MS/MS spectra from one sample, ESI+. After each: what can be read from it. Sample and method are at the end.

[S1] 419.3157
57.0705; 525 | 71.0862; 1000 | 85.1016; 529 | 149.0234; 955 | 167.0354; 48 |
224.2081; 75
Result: The ion is best explained as C26H43O4+. It comes off at 0.1 min.
Annotated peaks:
m/z 57.0705 C4H9+
m/z 71.0862 C5H11+
m/z 85.1016 C6H13+
m/z 149.0234 C8H5O3+
m/z 167.0354 C8H7O4+

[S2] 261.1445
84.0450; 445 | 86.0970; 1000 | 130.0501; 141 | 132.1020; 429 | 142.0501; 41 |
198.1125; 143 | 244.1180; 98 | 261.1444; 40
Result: [M+H]+, C11H20N2O5, CC(C)CC(NC(=O)CCC(N)C(=O)O)C(=O)O, gamma-Glutamylleucine [level 2] No standard was run, so an isomer is possible. It comes off at 2.4 min.
Annotated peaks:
m/z 84.0450 C4H6NO+
m/z 86.0970 C5H12N+
m/z 130.0501 C5H8NO3+
m/z 132.1020 C6H14NO2+
m/z 142.0501 C6H8NO3+
m/z 198.1125 C10H16NO3+
m/z 244.1180 C11H18NO5+
m/z 261.1444 C11H21N2O5+ precursor

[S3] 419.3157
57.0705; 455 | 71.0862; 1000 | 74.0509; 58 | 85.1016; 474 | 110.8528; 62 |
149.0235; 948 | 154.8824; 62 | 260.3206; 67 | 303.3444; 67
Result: C26H43O4+ fits the precursor and fragments; [M+H]+ of C26H42O4. Structure not assigned. It comes off at 0.7 min.
Annotated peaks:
m/z 57.0705 C4H9+
m/z 71.0862 C5H11+
m/z 85.1016 C6H13+
m/z 149.0235 C8H5O3+

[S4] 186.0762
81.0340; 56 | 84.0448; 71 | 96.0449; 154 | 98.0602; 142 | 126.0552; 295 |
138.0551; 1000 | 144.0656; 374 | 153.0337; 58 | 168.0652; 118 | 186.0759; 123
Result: The ion is C8H12NO4+. It comes off at 1.5 min.
Annotated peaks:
m/z 81.0340 C5H5O+
m/z 84.0448 C4H6NO+
m/z 96.0449 C5H6NO+
m/z 98.0602 C5H8NO+
m/z 126.0552 C6H8NO2+
m/z 138.0551 C7H8NO2+
m/z 144.0656 C6H10NO3+
m/z 168.0652 C8H10NO3+
m/z 186.0759 C8H12NO4+ precursor
Chance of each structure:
N-acetylglucosamine, CC(=O)NC1C(O)OC(CO)C(O)C1O as [M+H-2H2O]+: 0.30
N-Acetyl-D-Mannosamine, CC(=O)NC(C=O)C(O)C(O)C(O)CO as [M+H-2H2O]+: 0.13
CC(=O)NC1C2OCC(O2)C(O)C1O as [M+H-H2O]+: 0.09
2-Acetamidoglucal, CC(=O)NC1=COC(CO)C(O)C1O as [M+H-H2O]+: 0.08
CC(=O)NC1=CC(O)C(CO)OC1O as [M+H-H2O]+: 0.06
not listed: 0.34

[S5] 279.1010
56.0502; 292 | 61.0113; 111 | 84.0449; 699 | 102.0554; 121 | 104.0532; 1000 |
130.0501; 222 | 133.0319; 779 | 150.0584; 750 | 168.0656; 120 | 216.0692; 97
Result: [M+H]+, C10H18N2O5S, CSCCC(N=C(O)CCC(N)C(=O)O)C(=O)O, gamma-Glutamylmethionine [level 2]. It comes off at 1.4 min.
Annotated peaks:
m/z 56.0502 C3H6N+
m/z 61.0113 C2H5S+
m/z 84.0449 C4H6NO+
m/z 102.0554 C4H8NO2+ (piece *CCC(N)C(=O)O)
m/z 104.0532 C4H10NS+
m/z 130.0501 C5H8NO3+
m/z 133.0319 C5H9O2S+ (piece *C(CCSC)C(=O)O)
m/z 150.0584 C5H12NO2S+
m/z 168.0656 C8H10NO3+
m/z 216.0692 C9H14NO3S+

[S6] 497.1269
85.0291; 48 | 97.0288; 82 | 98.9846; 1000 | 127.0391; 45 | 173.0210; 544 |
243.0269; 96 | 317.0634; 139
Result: C15H30O16P+; most likely C15H29O16P as [M+H]+. No structure assigned. It comes off at 1.0 min.
Annotated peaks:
m/z 85.0291 C4H5O2+
m/z 97.0288 C5H5O2+
m/z 98.9846 H4O4P+
m/z 127.0391 C6H7O3+
m/z 173.0210 C3H10O6P+
m/z 243.0269 C6H12O8P+
m/z 317.0634 C9H18O10P+

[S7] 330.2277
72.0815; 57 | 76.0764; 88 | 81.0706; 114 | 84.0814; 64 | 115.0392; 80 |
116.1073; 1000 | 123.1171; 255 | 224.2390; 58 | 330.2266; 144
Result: C17H32NO5+; most likely C17H31NO5 as [M+H]+. No structure assigned. Likely class: Fatty Acyls. It comes off at 3.7 min.
Annotated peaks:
m/z 72.0815 C4H10N+
m/z 76.0764 C3H10NO+
m/z 81.0706 C6H9+
m/z 84.0814 C5H10N+
m/z 115.0392 C5H7O3+
m/z 116.1073 C6H14NO+
m/z 123.1171 C9H15+
m/z 224.2390 C15H30N+
m/z 330.2266 C17H32NO5+ precursor
Chance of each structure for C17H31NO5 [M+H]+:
COCCN1C(C)(C)CC(OC(=O)CCCC(=O)O)CC1(C)C (in silico): 0.09
COCCN1C(C)(C)CC(OC(=O)CCC(=O)OC)CC1(C)C (in silico): 0.06
not listed: 0.85

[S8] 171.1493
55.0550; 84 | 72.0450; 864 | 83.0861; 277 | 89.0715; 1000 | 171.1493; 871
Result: C9H19N2O+; most likely C9H18N2O as [M+H]+. No structure assigned. It comes off at 3.1 min.
Annotated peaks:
m/z 55.0550 C4H7+
m/z 72.0450 C3H6NO+
m/z 83.0861 C6H11+
m/z 89.0715 C3H9N2O+
m/z 171.1493 C9H19N2O+ precursor
Chance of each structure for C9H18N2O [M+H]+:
3-Cyclohexyl-1,1-dimethylurea, CN(C)C(=O)NC1CCCCC1: 0.28
not listed: 0.72

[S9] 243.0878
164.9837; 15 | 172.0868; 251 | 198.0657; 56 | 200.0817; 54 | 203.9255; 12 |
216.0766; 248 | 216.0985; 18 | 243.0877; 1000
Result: Best structure, with high confidence: lumichrome, Cc1cc2nc3[nH]c(=O)[nH]c(=O)c3nc2cc1C (C12H10N4O2, [M+H]+). It comes off at 6.1 min.
Annotated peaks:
m/z 172.0868 C10H10N3+
m/z 200.0817 C11H10N3O+
m/z 216.0766 C11H10N3O2+
m/z 243.0877 C12H11N4O2+ precursor
Chance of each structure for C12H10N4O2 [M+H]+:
lumichrome, Cc1cc2nc3[nH]c(=O)[nH]c(=O)c3nc2cc1C: 0.94
not listed: 0.06

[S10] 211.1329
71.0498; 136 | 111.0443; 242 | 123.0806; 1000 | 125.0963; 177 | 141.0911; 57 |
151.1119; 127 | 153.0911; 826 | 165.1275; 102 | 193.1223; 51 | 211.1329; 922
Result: The ion is C12H19O3+. It comes off at 7.9 min.
Annotated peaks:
m/z 71.0498 C4H7O+
m/z 111.0443 C6H7O2+
m/z 123.0806 C8H11O+
m/z 125.0963 C8H13O+
m/z 141.0911 C8H13O2+
m/z 151.1119 C10H15O+
m/z 153.0911 C9H13O2+
m/z 165.1275 C11H17O+
m/z 193.1223 C12H17O2+
m/z 211.1329 C12H19O3+ precursor

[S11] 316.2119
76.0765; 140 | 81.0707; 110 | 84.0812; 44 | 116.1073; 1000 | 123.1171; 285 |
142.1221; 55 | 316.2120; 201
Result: C16H30NO5+; most likely C16H29NO5 as [M+H]+. No structure assigned. It comes off at 2.1 min.
Annotated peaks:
m/z 76.0765 C3H10NO+
m/z 81.0707 C6H9+
m/z 84.0812 C5H10N+
m/z 116.1073 C6H14NO+
m/z 123.1171 C9H15+
m/z 142.1221 C8H16NO+
m/z 316.2120 C16H30NO5+ precursor
Chance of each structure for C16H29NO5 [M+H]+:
CCCON1C(C)(C)CC(OC(=O)CCC(=O)O)CC1(C)C: 0.07
COCCN1C(C)(C)CC(OC(=O)CCC(=O)O)CC1(C)C (in silico): 0.06
not listed: 0.87

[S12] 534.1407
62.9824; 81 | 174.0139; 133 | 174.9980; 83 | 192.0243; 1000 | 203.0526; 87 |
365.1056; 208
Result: Not annotated. It comes off at 0.9 min.

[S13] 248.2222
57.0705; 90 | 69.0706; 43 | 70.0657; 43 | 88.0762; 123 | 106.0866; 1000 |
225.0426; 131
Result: The ion is C13H30NO3+. It comes off at 3.1 min.
Annotated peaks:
m/z 57.0705 C4H9+
m/z 69.0706 C5H9+
m/z 70.0657 C4H8N+
m/z 88.0762 C4H10NO+
m/z 106.0866 C4H12NO2+

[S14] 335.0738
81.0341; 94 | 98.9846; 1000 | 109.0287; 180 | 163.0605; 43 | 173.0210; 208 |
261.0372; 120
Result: C9H20O11P+; most likely C9H19O11P as [M+H]+. No structure assigned. It comes off at 1.0 min.
Annotated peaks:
m/z 81.0341 C5H5O+
m/z 98.9846 H4O4P+
m/z 109.0287 C6H5O2+
m/z 163.0605 C6H11O5+
m/z 173.0210 C3H10O6P+
m/z 261.0372 C6H14O9P+
Chance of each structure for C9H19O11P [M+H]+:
Glycerylphosphoinositol, O=P(O)(OCC(O)CO)OC1C(O)C(O)C(O)C(O)C1O: 0.39
O=P(O)(OCC(O)CO)OC1OC(CO)C(O)C(O)C1O: 0.04
O=P(O)(OC(CO)CO)OC1C(O)C(O)C(O)C(O)C1O (in silico): 0.03
not listed: 0.54

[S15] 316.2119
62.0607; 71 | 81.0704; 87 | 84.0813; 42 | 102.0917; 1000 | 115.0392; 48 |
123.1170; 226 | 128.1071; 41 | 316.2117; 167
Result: C16H30NO5+; most likely C16H29NO5 as [M+H]+. No structure assigned. It comes off at 2.7 min.
Annotated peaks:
m/z 62.0607 C2H8NO+
m/z 81.0704 C6H9+
m/z 84.0813 C5H10N+
m/z 102.0917 C5H12NO+
m/z 115.0392 C5H7O3+
m/z 123.1170 C9H15+
m/z 128.1071 C7H14NO+
m/z 316.2117 C16H30NO5+ precursor
Chance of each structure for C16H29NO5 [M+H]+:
COC(=O)CCC(=O)OCCN1C(C)(C)CC(O)CC1(C)C: 0.11
CC1(C)CC(OC(=O)CCCC(=O)O)CC(C)(C)N1CCO (in silico): 0.03
COC(=O)CCC(=O)OC1CC(C)(C)N(CCO)C(C)(C)C1 (in silico): 0.03
not listed: 0.83

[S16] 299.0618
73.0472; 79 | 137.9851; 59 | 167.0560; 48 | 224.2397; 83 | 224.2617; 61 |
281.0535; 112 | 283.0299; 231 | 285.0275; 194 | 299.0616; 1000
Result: No annotation. It comes off at 1.5 min.

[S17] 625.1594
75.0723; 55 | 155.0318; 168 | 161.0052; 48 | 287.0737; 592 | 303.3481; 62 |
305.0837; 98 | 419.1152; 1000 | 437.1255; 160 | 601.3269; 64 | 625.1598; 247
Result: Best formula C23H27F3N4O13 as [M+H]+; not identified further. It comes off at 1.3 min.
Annotated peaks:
m/z 155.0318 C5H6F3O2+
m/z 437.1255 C21H22FO9+
m/z 625.1598 C23H28F3N4O13+ precursor

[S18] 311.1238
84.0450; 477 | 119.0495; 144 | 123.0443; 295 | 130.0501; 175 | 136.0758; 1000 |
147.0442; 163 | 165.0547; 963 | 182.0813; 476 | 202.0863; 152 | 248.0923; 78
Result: [M+H]+ of Glutamyltyrosine (C14H18N2O6); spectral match. C(Cc1ccc(O)cc1)(NC(=O)CCC(N)C(=O)O)C(=O)O. It comes off at 1.7 min.
Annotated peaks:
m/z 84.0450 C4H6NO+
m/z 119.0495 C8H7O+
m/z 123.0443 C7H7O2+
m/z 130.0501 C5H8NO3+ (piece *C(=O)CCC(N)C(=O)O)
m/z 136.0758 C8H10NO+ tyrosine immonium
m/z 147.0442 C9H7O2+
m/z 165.0547 C9H9O3+ (piece *C(Cc1ccc(O)cc1)C(=O)O)
m/z 182.0813 C9H12NO3+ (piece *NC(Cc1ccc(O)cc1)C(=O)O)
m/z 202.0863 C12H12NO2+
m/z 248.0923 C13H14NO4+

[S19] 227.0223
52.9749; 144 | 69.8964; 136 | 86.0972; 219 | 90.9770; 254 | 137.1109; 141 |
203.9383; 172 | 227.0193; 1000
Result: No confident match or formula. It comes off at 5.2 min.

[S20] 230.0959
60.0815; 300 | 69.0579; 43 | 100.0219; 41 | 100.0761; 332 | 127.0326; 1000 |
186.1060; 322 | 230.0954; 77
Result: [M]+ of Ergothioneine (C9H16N3O2S); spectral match. C[N+](C)(C)C(Cc1c[nH]c(=S)[nH]1)C(=O)O. It comes off at 1.1 min.
Annotated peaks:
m/z 60.0815 C3H10N+ protonated trimethylamine
m/z 100.0219 C4H6NS+
m/z 127.0326 C5H7N2S+
m/z 186.1060 C8H16N3S+
m/z 230.0954 C9H16N3O2S+ precursor

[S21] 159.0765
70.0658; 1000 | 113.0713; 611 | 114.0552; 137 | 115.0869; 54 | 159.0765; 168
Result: The ion is C6H11N2O3+. Possibly formed in the source. It comes off at 1.0 min.
Annotated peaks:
m/z 70.0658 C4H8N+
m/z 113.0713 C5H9N2O+
m/z 114.0552 C5H8NO2+
m/z 115.0869 C5H11N2O+
m/z 159.0765 C6H11N2O3+ precursor

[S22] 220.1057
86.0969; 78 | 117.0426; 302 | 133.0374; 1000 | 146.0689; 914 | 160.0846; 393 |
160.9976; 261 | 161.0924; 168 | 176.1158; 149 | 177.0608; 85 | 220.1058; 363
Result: C9H15N3NaO2+; most likely C9H15N3O2 as [M+Na]+. No structure assigned. It comes off at 0.9 min.
Annotated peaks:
m/z 86.0969 C5H12N+
m/z 117.0426 C5H6N2Na+
m/z 133.0374 C5H6N2NaO+
m/z 146.0689 C6H9N3Na+
m/z 160.0846 C7H11N3Na+
m/z 176.1158 C8H15N3Na+
m/z 220.1058 C9H15N3NaO2+ precursor
Chance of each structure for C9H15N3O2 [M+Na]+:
Hercynine, C[N+](C)(C)C(Cc1cnc[nH]1)C(=O)[O-]: 0.35
2-[ethyl(methyl)amino]-3-(1H-imidazol-5-yl)propanoic acid, CCN(C)C(Cc1cnc[nH]1)C(=O)O: 0.10
not listed: 0.55

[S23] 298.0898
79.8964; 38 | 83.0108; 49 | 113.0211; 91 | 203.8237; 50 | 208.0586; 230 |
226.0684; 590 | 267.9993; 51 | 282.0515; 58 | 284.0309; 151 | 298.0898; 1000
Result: C11H17NNaO7+; most likely C11H17NO7 as [M+Na]+. No structure assigned. It comes off at 1.5 min.
Annotated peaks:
m/z 83.0108 C2H4NaO2+
m/z 113.0211 C3H6NaO3+
m/z 208.0586 C8H11NNaO4+
m/z 226.0684 C8H13NNaO5+
m/z 298.0898 C11H17NNaO7+ precursor
Chance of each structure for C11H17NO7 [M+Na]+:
CC(O)=NC1C2OCC(O2)C(O)C1OC(C)C(=O)O: 0.48
CC(=O)NC1C2COC(O2)C(O)C1OC(C)C(=O)O: 0.05
not listed: 0.47

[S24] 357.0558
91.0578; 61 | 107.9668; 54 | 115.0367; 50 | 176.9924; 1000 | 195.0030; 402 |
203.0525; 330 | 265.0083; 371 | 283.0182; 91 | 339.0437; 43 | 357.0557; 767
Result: C9H19NaO11P+; most likely C9H19O11P as [M+Na]+. No structure assigned. It comes off at 1.0 min.
Annotated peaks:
m/z 115.0367 C3H8NaO3+
m/z 176.9924 C3H7NaO5P+
m/z 195.0030 C3H9NaO6P+
m/z 203.0525 C6H12NaO6+
m/z 357.0557 C9H19NaO11P+ precursor
Chance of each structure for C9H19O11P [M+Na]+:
Glycerylphosphoinositol, O=P(O)(OCC(O)CO)OC1C(O)C(O)C(O)C(O)C1O: 0.40
O=P(O)(OC(CO)CO)OC1C(O)C(O)C(O)C(O)C1O (in silico): 0.05
O=P(O)(OCC(O)CO)OC1OC(CO)C(O)C(O)C1O: 0.04
not listed: 0.51

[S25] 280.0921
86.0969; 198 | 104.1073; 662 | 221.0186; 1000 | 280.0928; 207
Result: Best structure, with high confidence: Glycero-3-phosphocholine, C[N+](C)(C)CCOP(=O)([O-])OCC(O)CO (C8H20NO6P, [M+Na]+). It comes off at 0.9 min.
Annotated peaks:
m/z 86.0969 C5H12N+
m/z 104.1073 C5H14NO+ choline
m/z 221.0186 C5H11NaO6P+ (piece *CCOP(=O)([O-])OCC(O)CO)
m/z 280.0928 C8H20NNaO6P+ precursor
Chance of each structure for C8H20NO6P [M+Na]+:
Glycero-3-phosphocholine, C[N+](C)(C)CCOP(=O)([O-])OCC(O)CO: 0.98
not listed: 0.02

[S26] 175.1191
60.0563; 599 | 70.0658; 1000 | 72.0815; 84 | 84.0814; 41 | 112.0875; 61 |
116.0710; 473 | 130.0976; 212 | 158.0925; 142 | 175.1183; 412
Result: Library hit: Arginine; C6H14N4O2; [M+H]+; N=C(N)NCCCC(N)C(=O)O. It comes off at 0.8 min.
Annotated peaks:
m/z 70.0658 C4H8N+
m/z 72.0815 C4H10N+
m/z 112.0875 C5H10N3+
m/z 116.0710 C5H10NO2+ (piece *CCCC(N)C(=O)O)
m/z 130.0976 C5H12N3O+
m/z 158.0925 C6H12N3O2+
m/z 175.1183 C6H15N4O2+ precursor

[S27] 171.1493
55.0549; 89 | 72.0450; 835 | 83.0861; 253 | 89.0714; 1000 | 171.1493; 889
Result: C9H19N2O+; most likely C9H18N2O as [M+H]+. No structure assigned. It comes off at 3.4 min.
Annotated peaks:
m/z 55.0549 C4H7+
m/z 72.0450 C3H6NO+
m/z 83.0861 C6H11+
m/z 89.0714 C3H9N2O+
m/z 171.1493 C9H19N2O+ precursor
Chance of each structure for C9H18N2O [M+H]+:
3-Cyclohexyl-1,1-dimethylurea, CN(C)C(=O)NC1CCCCC1: 0.28
not listed: 0.72

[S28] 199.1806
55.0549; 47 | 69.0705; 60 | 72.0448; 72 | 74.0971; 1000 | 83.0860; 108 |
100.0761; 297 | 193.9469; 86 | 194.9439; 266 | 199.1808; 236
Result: C11H23N2O+; most likely C11H22N2O as [M+H]+. No structure assigned. It comes off at 0.7 min.
Annotated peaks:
m/z 55.0549 C4H7+
m/z 69.0705 C5H9+
m/z 72.0448 C3H6NO+
m/z 74.0971 C4H12N+
m/z 83.0860 C6H11+
m/z 100.0761 C5H10NO+
m/z 199.1808 C11H23N2O+ precursor
Chance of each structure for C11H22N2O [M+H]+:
3-cyclohexyl-1,1-diethylurea, CCN(CC)C(=O)NC1CCCCC1: 0.20
not listed: 0.80

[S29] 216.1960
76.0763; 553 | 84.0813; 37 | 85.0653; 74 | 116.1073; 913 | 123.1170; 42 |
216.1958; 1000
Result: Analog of 4-Hydroxy-1-(2-hydroxyethyl)-2,2,6,6-tetramethylpiperidine (CC1(C)CC(O)CC(C)(C)N1CCO); mass difference +14.0157, +CH2. Ion C12H26NO2+, neutral C12H25NO2. The link is tentative. It comes off at 1.1 min.
Annotated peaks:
m/z 76.0763 C3H10NO+
m/z 84.0813 C5H10N+
m/z 85.0653 C5H9O+
m/z 116.1073 C6H14NO+
m/z 123.1170 C9H15+
m/z 216.1958 C12H26NO2+ precursor

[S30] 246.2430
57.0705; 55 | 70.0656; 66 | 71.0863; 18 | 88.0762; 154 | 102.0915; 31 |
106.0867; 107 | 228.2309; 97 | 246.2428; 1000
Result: The ion is C14H32NO2+. It comes off at 7.2 min.
Annotated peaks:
m/z 57.0705 C4H9+
m/z 71.0863 C5H11+
m/z 246.2428 C14H32NO2+ precursor

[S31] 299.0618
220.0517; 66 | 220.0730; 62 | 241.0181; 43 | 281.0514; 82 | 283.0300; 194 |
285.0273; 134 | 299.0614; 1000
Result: No annotation. It comes off at 1.4 min.

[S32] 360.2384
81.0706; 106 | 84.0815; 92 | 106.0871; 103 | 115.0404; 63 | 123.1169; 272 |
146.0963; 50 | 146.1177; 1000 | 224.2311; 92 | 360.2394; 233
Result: C18H34NO6+; most likely C18H33NO6 as [M+H]+. No structure assigned. It comes off at 3.5 min.
Annotated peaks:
m/z 81.0706 C6H9+
m/z 84.0815 C5H10N+
m/z 106.0871 C4H12NO2+
m/z 123.1169 C9H15+
m/z 146.0963 C10H12N+
m/z 146.1177 C7H16NO2+
m/z 360.2394 C18H34NO6+ precursor
Chance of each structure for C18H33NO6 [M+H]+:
COC(=O)CCC(=O)OC1CC(C)(C)N(OCC(C)(C)O)C(C)(C)C1: 0.04
CC(C)(O)CON1C(C)(C)CC(OC(=O)CCCC(=O)O)CC1(C)C: 0.03
CC1(C)CC(O)CC(C)(C)N1CCOCCOC(=O)CCCC(=O)O (in silico): 0.03
not listed: 0.90

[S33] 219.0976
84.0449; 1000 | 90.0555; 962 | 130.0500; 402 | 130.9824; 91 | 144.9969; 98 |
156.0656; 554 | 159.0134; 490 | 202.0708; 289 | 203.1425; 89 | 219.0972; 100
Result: Formula C8H14N2O5, ion [M+H]+. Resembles Gamma-Glutamylalanine (CC(NC(=O)CCC(N)C(=O)O)C(=O)O) but not peak for peak; possibly an isomer. It comes off at 1.0 min.
Annotated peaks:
m/z 84.0449 C4H6NO+
m/z 90.0555 C3H8NO2+
m/z 130.0500 C5H8NO3+
m/z 156.0656 C7H10NO3+
m/z 202.0708 C8H12NO5+
m/z 219.0972 C8H15N2O5+ precursor

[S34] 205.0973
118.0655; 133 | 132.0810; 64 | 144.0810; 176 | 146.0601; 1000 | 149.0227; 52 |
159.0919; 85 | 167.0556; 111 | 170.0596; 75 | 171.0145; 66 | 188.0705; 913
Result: [M+H]+ of Tryptophan (C11H12N2O2); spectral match. NC(Cc1c[nH]c2ccccc12)C(=O)O Alternative with the same formula: O=C(O)CNCc1c[nH]c2ccccc12. It comes off at 2.1 min.
Annotated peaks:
m/z 118.0655 C8H8N+
m/z 132.0810 C9H10N+
m/z 144.0810 C10H10N+
m/z 146.0601 C9H8NO+
m/z 159.0919 C10H11N2+
m/z 188.0705 C11H10NO2+

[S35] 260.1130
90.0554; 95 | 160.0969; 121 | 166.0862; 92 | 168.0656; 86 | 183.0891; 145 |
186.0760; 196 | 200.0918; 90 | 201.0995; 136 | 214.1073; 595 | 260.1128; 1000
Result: C11H18NO6+; most likely C11H17NO6 as [M+H]+. No structure assigned. It comes off at 1.2 min.
Annotated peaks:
m/z 90.0554 C3H8NO2+
m/z 160.0969 C7H14NO3+
m/z 166.0862 C9H12NO2+
m/z 168.0656 C8H10NO3+
m/z 183.0891 C9H13NO3+•
m/z 186.0760 C8H12NO4+
m/z 200.0918 C9H14NO4+
m/z 214.1073 C10H16NO4+
m/z 260.1128 C11H18NO6+ precursor
Chance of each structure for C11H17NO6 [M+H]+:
COC1=C(NC(C)C(=O)O)CC(O)(CO)CC1=O: 0.25
COC1=C(N(C)CC(=O)O)CC(O)(CO)CC1=O (in silico): 0.06
not listed: 0.69

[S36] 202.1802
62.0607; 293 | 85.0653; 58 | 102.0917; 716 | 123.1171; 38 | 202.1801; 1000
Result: 4-Hydroxy-1-(2-hydroxyethyl)-2,2,6,6-tetramethylpiperidine, C11H23NO2, [M+H]+, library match (level 2). SMILES CC1(C)CC(O)CC(C)(C)N1CCO A positional isomer or stereoisomer could give the same spectrum. It comes off at 0.9 min.
Annotated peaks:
m/z 62.0607 C2H8NO+
m/z 85.0653 C5H9O+
m/z 102.0917 C5H12NO+
m/z 123.1171 C9H15+
m/z 202.1801 C11H24NO2+ precursor

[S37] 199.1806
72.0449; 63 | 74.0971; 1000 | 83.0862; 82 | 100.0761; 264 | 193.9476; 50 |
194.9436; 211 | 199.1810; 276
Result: C11H23N2O+; most likely C11H22N2O as [M+H]+. No structure assigned. It comes off at 1.5 min.
Annotated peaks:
m/z 72.0449 C3H6NO+
m/z 74.0971 C4H12N+
m/z 83.0862 C6H11+
m/z 100.0761 C5H10NO+
m/z 199.1810 C11H23N2O+ precursor
Chance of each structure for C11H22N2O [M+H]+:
3-cyclohexyl-1,1-diethylurea, CCN(CC)C(=O)NC1CCCCC1: 0.20
not listed: 0.80

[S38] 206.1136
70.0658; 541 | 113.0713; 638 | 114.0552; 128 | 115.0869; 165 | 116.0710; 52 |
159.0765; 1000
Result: C7H16N3O4+; most likely C7H15N3O4 as [M+H]+. No structure assigned. Likely class: Carboxylic acids and derivatives. It comes off at 1.0 min.
Annotated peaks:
m/z 70.0658 C4H8N+
m/z 113.0713 C5H9N2O+
m/z 114.0552 C5H8NO2+
m/z 115.0869 C5H11N2O+
m/z 116.0710 C5H10NO2+
m/z 159.0765 C6H11N2O3+

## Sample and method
Species: Pleurocapsa sp. PCC 7327
Instrument: Q Exactive HF
Study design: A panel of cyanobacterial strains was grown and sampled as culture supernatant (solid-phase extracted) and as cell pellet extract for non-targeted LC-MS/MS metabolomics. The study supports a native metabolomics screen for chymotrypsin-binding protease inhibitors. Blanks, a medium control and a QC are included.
Run details: extract: methanol-water (4:1); method: C18 reverse phase, positive ESI, Q Exactive HF; material: cell pellet
Project: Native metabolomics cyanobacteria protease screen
